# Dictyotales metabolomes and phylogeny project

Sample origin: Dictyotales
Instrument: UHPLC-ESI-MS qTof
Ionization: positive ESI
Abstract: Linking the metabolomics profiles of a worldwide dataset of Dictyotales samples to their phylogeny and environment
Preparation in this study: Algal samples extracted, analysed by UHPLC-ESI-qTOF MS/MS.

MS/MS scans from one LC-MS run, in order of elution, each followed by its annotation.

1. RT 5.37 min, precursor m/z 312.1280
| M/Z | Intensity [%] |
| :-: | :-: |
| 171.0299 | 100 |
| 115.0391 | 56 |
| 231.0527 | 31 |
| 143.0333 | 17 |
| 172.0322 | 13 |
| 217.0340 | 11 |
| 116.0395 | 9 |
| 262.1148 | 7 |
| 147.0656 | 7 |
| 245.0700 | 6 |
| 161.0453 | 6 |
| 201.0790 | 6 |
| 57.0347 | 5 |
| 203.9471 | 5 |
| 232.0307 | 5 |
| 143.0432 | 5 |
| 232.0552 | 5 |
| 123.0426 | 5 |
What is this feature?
Unknown.

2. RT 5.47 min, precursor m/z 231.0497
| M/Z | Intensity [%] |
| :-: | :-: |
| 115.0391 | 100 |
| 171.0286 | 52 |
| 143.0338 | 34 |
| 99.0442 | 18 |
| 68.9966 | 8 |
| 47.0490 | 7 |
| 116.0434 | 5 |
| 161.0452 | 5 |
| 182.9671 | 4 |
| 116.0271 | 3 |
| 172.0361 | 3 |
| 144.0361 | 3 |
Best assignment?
The ion is C9H11O7+. Confidence 0.98.

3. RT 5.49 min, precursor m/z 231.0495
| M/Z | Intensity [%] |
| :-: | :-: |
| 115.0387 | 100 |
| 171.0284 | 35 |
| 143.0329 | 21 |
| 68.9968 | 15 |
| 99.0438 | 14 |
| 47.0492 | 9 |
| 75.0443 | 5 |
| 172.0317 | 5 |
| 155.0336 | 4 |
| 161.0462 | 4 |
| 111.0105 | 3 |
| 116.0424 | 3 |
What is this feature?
Likely formula C9H10O7 ([M+H]+, ion C9H11O7+). Confidence 0.92.
Candidates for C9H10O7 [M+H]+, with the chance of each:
- dimethyl (2S)-4-methoxy-5-oxo-2H-furan-2,3-dicarboxylate, COC(=O)C1=C(OC)C(=O)OC1C(=O)OC (0.07)
- COC(=O)C1=CC(=O)OC1(OC)C(=O)OC (in silico) (0.03)
- none of these (0.90)

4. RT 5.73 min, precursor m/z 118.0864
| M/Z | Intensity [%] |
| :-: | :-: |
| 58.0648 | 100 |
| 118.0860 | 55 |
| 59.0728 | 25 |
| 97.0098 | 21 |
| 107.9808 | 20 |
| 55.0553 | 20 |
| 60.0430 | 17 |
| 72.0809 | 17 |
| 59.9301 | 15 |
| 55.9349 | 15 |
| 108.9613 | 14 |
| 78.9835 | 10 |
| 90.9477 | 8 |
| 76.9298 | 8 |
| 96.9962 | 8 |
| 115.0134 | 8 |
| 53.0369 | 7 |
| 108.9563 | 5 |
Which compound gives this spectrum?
The ion is C5H12NO2+. Confidence 0.99.

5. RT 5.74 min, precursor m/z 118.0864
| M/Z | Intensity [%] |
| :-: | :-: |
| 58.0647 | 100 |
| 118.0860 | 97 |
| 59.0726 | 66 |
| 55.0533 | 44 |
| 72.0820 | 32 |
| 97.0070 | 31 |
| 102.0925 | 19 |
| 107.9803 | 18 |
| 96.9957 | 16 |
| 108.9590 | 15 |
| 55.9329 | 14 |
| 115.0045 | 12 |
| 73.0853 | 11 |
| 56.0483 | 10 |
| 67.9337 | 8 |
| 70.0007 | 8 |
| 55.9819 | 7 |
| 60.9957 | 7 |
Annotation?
The ion is C5H12NO2+. Confidence 0.99.

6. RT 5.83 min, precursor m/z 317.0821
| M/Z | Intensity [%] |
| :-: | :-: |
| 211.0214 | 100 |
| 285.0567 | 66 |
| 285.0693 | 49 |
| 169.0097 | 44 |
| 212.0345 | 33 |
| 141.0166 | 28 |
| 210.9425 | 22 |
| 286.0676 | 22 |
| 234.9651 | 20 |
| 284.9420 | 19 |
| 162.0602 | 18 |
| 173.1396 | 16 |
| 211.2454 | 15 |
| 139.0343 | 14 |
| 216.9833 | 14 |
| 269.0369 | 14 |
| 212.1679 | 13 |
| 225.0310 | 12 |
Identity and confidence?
No confident match or formula.

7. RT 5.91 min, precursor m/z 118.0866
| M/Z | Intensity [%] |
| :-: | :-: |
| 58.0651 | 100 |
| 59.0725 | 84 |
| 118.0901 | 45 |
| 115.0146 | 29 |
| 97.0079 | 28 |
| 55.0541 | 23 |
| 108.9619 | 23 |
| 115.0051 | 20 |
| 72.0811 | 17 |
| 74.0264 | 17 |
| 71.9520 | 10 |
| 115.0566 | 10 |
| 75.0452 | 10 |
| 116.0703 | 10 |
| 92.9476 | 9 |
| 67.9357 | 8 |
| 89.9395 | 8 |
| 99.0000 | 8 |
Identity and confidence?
The ion is C5H12NO2+. Confidence 0.94.

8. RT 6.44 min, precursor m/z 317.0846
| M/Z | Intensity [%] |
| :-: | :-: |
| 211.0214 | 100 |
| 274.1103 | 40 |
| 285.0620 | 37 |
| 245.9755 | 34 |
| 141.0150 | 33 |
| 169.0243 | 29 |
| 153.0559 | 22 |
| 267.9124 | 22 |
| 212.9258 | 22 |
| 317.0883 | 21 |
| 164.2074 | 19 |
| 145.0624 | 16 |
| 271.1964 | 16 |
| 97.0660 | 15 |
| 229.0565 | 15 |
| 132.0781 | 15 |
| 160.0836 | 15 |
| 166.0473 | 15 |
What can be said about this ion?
No annotation.

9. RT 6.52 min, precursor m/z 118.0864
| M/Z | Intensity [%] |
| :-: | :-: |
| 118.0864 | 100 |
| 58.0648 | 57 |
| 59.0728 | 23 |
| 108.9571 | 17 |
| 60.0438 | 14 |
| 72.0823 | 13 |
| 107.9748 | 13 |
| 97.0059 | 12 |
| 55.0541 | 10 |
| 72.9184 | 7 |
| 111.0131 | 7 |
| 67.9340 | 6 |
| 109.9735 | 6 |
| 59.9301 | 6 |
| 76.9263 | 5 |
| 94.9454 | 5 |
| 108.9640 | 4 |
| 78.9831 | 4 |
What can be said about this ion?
The ion is C5H12NO2+. Confidence 0.98.

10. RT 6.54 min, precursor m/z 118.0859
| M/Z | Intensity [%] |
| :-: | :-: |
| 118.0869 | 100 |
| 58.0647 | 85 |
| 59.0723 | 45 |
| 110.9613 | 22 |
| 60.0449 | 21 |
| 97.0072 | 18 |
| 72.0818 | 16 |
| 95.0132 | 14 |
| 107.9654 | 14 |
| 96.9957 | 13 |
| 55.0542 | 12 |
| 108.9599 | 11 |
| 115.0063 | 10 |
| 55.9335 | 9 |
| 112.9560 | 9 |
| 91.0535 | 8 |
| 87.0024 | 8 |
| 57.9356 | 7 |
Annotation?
The ion is C5H12NO2+. Class: Carboxylic acids and derivatives. Confidence 1.00.

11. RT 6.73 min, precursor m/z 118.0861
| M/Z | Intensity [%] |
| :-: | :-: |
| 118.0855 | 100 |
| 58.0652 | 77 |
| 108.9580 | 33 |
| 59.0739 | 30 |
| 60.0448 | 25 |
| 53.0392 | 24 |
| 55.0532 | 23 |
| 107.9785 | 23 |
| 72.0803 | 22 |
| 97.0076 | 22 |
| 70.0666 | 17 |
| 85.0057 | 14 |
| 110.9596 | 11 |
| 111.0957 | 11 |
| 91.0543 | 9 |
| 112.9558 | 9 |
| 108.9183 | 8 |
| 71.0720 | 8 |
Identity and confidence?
The ion is C5H12NO2+. Class: Carboxylic acids and derivatives. Confidence 1.00.

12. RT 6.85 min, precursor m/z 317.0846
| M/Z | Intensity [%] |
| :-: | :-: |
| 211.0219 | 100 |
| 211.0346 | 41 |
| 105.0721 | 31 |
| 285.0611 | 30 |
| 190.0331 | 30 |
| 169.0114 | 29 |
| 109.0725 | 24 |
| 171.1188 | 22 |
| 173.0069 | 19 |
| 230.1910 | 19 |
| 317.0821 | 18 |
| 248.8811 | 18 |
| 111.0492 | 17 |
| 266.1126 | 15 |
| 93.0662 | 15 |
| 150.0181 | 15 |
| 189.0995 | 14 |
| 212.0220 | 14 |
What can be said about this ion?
No confident match or formula.

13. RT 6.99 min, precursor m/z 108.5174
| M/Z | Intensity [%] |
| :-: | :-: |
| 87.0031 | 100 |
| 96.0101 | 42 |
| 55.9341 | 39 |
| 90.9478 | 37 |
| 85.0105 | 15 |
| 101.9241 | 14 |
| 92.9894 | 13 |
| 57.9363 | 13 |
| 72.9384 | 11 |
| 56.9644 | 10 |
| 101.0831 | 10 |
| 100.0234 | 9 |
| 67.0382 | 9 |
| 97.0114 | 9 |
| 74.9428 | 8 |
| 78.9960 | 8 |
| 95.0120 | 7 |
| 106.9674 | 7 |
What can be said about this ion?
No confident match or formula.

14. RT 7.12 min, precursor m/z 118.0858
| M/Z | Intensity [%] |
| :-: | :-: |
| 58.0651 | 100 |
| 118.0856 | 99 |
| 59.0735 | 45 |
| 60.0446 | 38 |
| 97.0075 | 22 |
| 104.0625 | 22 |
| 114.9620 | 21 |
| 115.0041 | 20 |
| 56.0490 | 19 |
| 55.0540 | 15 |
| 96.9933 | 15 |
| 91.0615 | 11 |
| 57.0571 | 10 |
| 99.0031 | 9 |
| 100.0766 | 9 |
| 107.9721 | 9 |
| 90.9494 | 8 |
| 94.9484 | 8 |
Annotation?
The ion is C5H12NO2+. Confidence 1.00.

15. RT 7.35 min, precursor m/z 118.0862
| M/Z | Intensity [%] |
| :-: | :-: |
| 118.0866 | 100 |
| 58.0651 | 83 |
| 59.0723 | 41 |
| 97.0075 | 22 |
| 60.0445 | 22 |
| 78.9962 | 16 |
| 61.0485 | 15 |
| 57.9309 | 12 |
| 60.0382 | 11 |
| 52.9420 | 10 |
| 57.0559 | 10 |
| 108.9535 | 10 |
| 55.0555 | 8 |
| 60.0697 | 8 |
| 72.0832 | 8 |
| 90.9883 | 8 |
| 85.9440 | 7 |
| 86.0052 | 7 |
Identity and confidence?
The ion is C5H12NO2+. Class: Carboxylic acids and derivatives. Confidence 1.00.

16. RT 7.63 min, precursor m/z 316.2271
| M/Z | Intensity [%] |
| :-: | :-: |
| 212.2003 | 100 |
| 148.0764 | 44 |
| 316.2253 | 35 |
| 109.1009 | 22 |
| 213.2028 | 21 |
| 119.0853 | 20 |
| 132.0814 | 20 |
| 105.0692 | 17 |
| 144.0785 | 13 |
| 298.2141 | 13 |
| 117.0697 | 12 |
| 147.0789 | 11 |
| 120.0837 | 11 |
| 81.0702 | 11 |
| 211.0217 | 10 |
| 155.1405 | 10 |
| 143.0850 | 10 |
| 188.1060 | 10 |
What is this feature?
The ion is C20H30NO2+. Confidence 0.91.

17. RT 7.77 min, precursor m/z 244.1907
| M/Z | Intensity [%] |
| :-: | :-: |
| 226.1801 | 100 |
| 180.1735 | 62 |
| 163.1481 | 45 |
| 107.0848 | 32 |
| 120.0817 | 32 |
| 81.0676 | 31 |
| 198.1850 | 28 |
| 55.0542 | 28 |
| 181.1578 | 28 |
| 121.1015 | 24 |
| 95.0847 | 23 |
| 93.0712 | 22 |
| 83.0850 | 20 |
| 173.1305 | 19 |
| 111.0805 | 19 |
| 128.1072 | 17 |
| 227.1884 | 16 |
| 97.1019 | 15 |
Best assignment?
Likely formula C13H25NO3 ([M+H]+, ion C13H26NO3+). Class: Fatty Acyls. Confidence 0.93.
Candidates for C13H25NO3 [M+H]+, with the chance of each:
- 13-amino-13-oxotridecanoic acid, NC(=O)CCCCCCCCCCCC(=O)O (in silico) (0.21)
- none of these (0.79)

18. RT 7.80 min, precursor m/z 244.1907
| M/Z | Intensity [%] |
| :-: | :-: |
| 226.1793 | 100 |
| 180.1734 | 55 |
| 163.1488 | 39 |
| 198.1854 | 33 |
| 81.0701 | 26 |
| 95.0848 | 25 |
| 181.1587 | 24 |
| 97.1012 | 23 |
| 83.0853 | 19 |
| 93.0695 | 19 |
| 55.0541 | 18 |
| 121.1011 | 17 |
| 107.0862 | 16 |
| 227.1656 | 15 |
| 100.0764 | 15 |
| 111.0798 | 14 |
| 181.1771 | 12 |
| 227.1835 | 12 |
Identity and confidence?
Likely formula C13H25NO3 ([M+H]+, ion C13H26NO3+). Class: Fatty Acyls. Confidence 0.95.
Candidates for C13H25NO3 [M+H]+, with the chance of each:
- 13-amino-13-oxotridecanoic acid, NC(=O)CCCCCCCCCCCC(=O)O (in silico) (0.21)
- none of these (0.79)

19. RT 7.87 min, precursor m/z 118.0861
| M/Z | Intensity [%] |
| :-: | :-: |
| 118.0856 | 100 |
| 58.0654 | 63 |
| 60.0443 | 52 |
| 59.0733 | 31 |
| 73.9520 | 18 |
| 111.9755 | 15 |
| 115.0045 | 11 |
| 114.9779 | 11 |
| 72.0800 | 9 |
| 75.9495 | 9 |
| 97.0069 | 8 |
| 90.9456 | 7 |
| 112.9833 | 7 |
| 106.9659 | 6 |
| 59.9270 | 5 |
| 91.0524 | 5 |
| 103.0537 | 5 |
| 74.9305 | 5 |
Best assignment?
The ion is C5H12NO2+. Class: Carboxylic acids and derivatives. Confidence 1.00.

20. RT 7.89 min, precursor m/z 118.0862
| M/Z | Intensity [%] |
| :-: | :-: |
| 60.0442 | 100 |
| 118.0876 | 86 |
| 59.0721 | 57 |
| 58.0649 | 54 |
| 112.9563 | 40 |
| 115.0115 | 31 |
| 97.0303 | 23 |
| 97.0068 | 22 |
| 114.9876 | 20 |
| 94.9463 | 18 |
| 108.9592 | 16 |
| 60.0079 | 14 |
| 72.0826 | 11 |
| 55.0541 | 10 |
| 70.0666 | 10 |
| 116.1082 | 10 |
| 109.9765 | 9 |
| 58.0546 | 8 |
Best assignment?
The ion is C5H12NO2+. Confidence 0.98.
